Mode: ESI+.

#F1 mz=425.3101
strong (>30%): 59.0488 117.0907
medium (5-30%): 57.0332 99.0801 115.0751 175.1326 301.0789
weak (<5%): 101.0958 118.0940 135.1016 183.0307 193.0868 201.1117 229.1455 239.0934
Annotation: Formula C21H44O8, ion [M+H]+. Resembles PPG (7) (CC(O)COC(C)COC(C)COC(C)COC(C)COC(C)COC(C)CO) but not peak for peak; possibly an isomer. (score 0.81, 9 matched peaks). Retention 6.4 min.
Peak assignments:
175.1326: C9H19O3+
117.0907: C6H13O2+
115.0751: C6H11O2+
99.0801: C6H11O+
59.0488: C3H7O+
57.0332: C3H5O+

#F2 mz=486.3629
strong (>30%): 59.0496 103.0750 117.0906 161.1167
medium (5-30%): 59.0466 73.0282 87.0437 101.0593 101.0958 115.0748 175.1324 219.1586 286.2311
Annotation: Ion C23H52NO9+, likely [M+NH4]+ of C23H48O9; structure open. Likely class: Organooxygen compounds. Retention 6.5 min.
Peak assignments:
219.1586: C11H23O4+
175.1324: C9H19O3+
161.1167: C8H17O3+
117.0906: C6H13O2+
115.0748: C6H11O2+
103.0750: C5H11O2+
101.0958: C6H13O+
101.0593: C5H9O2+
87.0437: C4H7O2+
73.0282: C3H5O2+
59.0496: C3H7O+

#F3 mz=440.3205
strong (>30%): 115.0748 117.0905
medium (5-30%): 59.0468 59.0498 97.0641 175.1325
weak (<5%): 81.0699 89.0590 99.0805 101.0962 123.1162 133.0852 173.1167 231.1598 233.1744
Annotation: Ion C21H46NO8+, likely [M+NH4]+ of C21H42O8; structure open. Likely class: Organooxygen compounds. Retention 6.7 min.
Ranked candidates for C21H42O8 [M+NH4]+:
CC(O)COC(C)COC(C)COC(C)COC(C)COC(C)COCC1CO1 (in silico) 13%
not listed 87%
Peak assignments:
175.1325: C9H19O3+
173.1167: C9H17O3+
133.0852: C6H13O3+
123.1162: C9H15+
117.0905: C6H13O2+
115.0748: C6H11O2+
97.0641: C6H9O+
59.0498: C3H7O+

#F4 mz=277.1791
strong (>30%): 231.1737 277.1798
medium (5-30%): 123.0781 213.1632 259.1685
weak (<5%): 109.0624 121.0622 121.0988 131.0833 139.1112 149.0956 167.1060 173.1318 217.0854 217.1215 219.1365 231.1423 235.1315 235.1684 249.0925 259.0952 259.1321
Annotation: Ion C17H25O3+, likely [M+H]+ of C17H24O3; structure open. Retention 7.0 min.
Ranked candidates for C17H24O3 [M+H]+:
13-Keto-8(14)-Podocarpen-18-oic acid, CC1(C(=O)O)CCCC2(C)C3CCC(=O)C=C3CCC12 43%
not listed 57%
Peak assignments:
277.1798: precursor
259.1685: C17H23O2+ loss of H2O
235.1684: C15H23O2+ loss of C2H2O
235.1315: C14H19O3+ loss of C3H6
231.1737: C16H23O+ loss of CH2O2
219.1365: C14H19O2+ loss of C3H6O
217.1215: C14H17O2+ loss of C3H8O
213.1632: C16H21+ loss of CH2O2 + H2O
173.1318: C13H17+ loss of C4H8O3
167.1060: C10H15O2+ loss of C7H10O
149.0956: C10H13O+ loss of C7H12O2
139.1112: C9H15O+ loss of C8H10O2

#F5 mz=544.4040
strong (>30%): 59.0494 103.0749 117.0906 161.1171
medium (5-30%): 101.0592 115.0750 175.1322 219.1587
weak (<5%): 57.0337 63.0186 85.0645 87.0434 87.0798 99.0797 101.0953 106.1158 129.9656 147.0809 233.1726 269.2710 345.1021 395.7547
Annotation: Ion C26H58NO10+, likely [M+NH4]+ of C26H54O10; structure open. Likely class: Organooxygen compounds. Retention 7.2 min.
Peak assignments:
219.1587: C11H23O4+
175.1322: C9H19O3+
161.1171: C8H17O3+
117.0906: C6H13O2+
115.0750: C6H11O2+
103.0749: C5H11O2+
101.0953: C6H13O+
101.0592: C5H9O2+
99.0797: C6H11O+
87.0798: C5H11O+
59.0494: C3H7O+

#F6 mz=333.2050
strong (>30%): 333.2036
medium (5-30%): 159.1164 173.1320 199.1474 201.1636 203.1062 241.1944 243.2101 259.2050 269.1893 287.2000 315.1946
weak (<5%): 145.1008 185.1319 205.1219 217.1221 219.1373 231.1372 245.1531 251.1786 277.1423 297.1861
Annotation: Ion formula C20H29O4+; adduct and structure open. Retention 7.5 min.
Peak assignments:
333.2036: precursor
315.1946: C20H27O3+ loss of H2O
287.2000: C19H27O2+ loss of CH2O2
277.1423: C16H21O4+ loss of C4H8
269.1893: C19H25O+ loss of CH2O2 + H2O
259.2050: C18H27O+ loss of C2H2O3
251.1786: C19H23+ loss of CH6O4
245.1531: C16H21O2+ loss of C4H8O2
243.2101: C18H27+ loss of C2H2O4
241.1944: C18H25+ loss of C2H4O4
231.1372: C15H19O2+ loss of C5H10O2
219.1373: C14H19O2+ loss of C6H10O2
217.1221: C14H17O2+ loss of C6H12O2
205.1219: C13H17O2+ loss of C7H12O2
203.1062: C13H15O2+ loss of C7H14O2
201.1636: C15H21+ loss of C5H8O4
199.1474: C15H19+ loss of C5H10O4
185.1319: C14H17+ loss of C6H12O4
173.1320: C13H17+ loss of C7H12O4
159.1164: C12H15+ loss of C8H14O4
145.1008: C11H13+ loss of C9H16O4

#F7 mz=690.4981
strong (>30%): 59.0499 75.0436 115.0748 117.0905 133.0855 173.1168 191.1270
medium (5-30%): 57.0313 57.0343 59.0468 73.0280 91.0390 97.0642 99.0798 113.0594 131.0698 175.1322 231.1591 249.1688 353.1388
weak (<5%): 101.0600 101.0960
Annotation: Ion C33H72NO13+, likely [M+NH4]+ of C33H68O13; structure open. Retention 7.6 min.
Peak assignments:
249.1688: C12H25O5+
231.1591: C12H23O4+
191.1270: C9H19O4+
175.1322: C9H19O3+
173.1168: C9H17O3+
133.0855: C6H13O3+
131.0698: C6H11O3+
117.0905: C6H13O2+
115.0748: C6H11O2+
113.0594: C6H9O2+
101.0960: C6H13O+
101.0600: C5H9O2+
99.0798: C6H11O+
97.0642: C6H9O+
91.0390: C3H7O3+
75.0436: C3H7O2+
73.0280: C3H5O2+
59.0499: C3H7O+
57.0343: C3H5O+

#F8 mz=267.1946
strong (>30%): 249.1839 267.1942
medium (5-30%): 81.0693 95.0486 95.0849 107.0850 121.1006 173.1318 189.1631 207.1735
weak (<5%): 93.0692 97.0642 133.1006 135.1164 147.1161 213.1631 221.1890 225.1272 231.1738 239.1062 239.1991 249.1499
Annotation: Ion C16H27O3+, likely [M+H]+ of C16H26O3; structure open. Retention 7.9 min.
Ranked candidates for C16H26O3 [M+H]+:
9-(5-propylfuran-2-yl)nonanoic acid, CCCc1ccc(CCCCCCCCC(=O)O)o1 8%
3,4-Dimethyl-5-propyl-2-furanheptanoic acid, CCCc1oc(CCCCCCC(=O)O)c(C)c1C 5%
not listed 87%
Peak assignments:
267.1942: precursor
249.1839: C16H25O2+ loss of H2O
239.1991: C15H27O2+ loss of CO
231.1738: C16H23O+ loss of 2 H2O
221.1890: C15H25O+ loss of CH2O2
213.1631: C16H21+ loss of 3 H2O
207.1735: C14H23O+ loss of C2H4O2
189.1631: C14H21+ loss of C2H6O3
173.1318: C13H17+ loss of C3H10O3
147.1161: C11H15+ loss of C5H12O3
135.1164: C10H15+ loss of C6H12O3
133.1006: C10H13+ loss of C6H14O3
121.1006: C9H13+ loss of C7H14O3
107.0850: C8H11+ loss of C8H16O3
97.0642: C6H9O+ loss of C10H18O2
95.0849: C7H11+ loss of C9H16O3
95.0486: C6H7O+ loss of C10H20O2
93.0692: C7H9+ loss of C9H18O3
81.0693: C6H9+ loss of C10H18O3

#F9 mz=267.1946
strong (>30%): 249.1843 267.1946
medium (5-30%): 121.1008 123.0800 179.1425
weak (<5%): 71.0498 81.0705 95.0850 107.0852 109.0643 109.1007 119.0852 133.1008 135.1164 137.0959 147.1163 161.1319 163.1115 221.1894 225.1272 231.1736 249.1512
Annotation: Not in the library, but it fragments like FA 18:2;O offset by -30.0470 = -C2H6. So [M+H]+ of C16H26O3. The scaffold is a hypothesis. Retention 8.0 min.
Peak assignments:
267.1946: precursor
249.1843: C16H25O2+ loss of H2O
231.1736: C16H23O+ loss of 2 H2O
221.1894: C15H25O+ loss of CH2O2
179.1425: C12H19O+ loss of C4H8O2
163.1115: C11H15O+ loss of C5H12O2
161.1319: C12H17+ loss of C4H10O3
147.1163: C11H15+ loss of C5H12O3
137.0959: C9H13O+ loss of C7H14O2
135.1164: C10H15+ loss of C6H12O3
133.1008: C10H13+ loss of C6H14O3
123.0800: C8H11O+ loss of C8H16O2
121.1008: C9H13+ loss of C7H14O3
119.0852: C9H11+ loss of C7H16O3
109.1007: C8H13+ loss of C8H14O3
109.0643: C7H9O+ loss of C9H18O2
107.0852: C8H11+ loss of C8H16O3
95.0850: C7H11+ loss of C9H16O3
81.0705: C6H9+ loss of C10H18O3

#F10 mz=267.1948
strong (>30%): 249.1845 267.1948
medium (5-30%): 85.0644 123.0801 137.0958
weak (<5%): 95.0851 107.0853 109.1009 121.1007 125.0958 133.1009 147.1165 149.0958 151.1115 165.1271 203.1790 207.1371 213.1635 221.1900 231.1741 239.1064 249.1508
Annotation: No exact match. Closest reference: FA 18:2;O ([M+H]+ 297.2424), shifted by -30.0470 (-C2H6). Formula C16H26O3, [M+H]+. The scaffold is a hypothesis. Retention 8.1 min.
Peak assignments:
267.1948: precursor
249.1845: C16H25O2+ loss of H2O
231.1741: C16H23O+ loss of 2 H2O
221.1900: C15H25O+ loss of CH2O2
213.1635: C16H21+ loss of 3 H2O
203.1790: C15H23+ loss of CH2O2 + H2O
165.1271: C11H17O+ loss of C5H10O2
151.1115: C10H15O+ loss of C6H12O2
149.0958: C10H13O+ loss of C6H14O2
147.1165: C11H15+ loss of C5H12O3
137.0958: C9H13O+ loss of C7H14O2
133.1009: C10H13+ loss of C6H14O3
123.0801: C8H11O+ loss of C8H16O2
121.1007: C9H13+ loss of C7H14O3
109.1009: C8H13+ loss of C8H14O3
107.0853: C8H11+ loss of C8H16O3
95.0851: C7H11+ loss of C9H16O3

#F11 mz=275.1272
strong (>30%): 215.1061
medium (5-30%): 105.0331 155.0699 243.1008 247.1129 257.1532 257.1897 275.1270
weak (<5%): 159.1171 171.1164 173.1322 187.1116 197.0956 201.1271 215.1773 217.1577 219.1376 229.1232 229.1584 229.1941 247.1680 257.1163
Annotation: Ion formula C16H19O4+; adduct and structure open. Retention 8.4 min.
Peak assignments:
275.1270: precursor
243.1008: C15H15O3+ loss of CH4O
215.1061: C14H15O2+ loss of C2H4O2
155.0699: C8H11O3+ loss of C8H8O
105.0331: C7H5O+ loss of C9H14O3

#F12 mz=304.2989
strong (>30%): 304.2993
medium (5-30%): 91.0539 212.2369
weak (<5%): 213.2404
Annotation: Benzododecinium, CCCCCCCCCCCC[N+](C)(C)Cc1ccccc1 or a close isomer (C21H38N, [M]+). Likely class: Benzene and substituted derivatives. Retention 8.8 min.
Ranked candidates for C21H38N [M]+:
Benzododecinium, CCCCCCCCCCCC[N+](C)(C)Cc1ccccc1 97%
not listed 3%
Peak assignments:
304.2993: precursor
212.2369: C14H30N+ loss of C7H8
91.0539: C7H7+

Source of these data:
Source given for the study: environmental samples
Mass spectrometer: LTQ Orbitrap Elite
Sample: material: sea spray aerosol on filter
Project: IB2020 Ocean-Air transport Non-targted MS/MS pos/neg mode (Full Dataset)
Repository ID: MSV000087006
